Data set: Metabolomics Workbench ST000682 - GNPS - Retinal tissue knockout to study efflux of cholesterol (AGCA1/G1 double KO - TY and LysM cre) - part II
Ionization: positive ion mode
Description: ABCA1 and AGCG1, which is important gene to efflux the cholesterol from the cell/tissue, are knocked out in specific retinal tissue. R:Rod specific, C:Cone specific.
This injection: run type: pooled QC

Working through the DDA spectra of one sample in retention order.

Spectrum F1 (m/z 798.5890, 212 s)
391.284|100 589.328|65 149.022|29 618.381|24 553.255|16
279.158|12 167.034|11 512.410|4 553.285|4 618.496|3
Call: Unassigned.

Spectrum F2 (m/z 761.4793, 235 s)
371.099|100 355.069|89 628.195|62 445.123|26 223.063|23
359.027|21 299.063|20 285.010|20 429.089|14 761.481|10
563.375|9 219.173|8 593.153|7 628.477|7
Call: No confident match or formula.

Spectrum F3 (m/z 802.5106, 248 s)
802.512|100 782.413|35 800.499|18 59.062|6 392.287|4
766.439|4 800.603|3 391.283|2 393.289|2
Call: Not annotated.
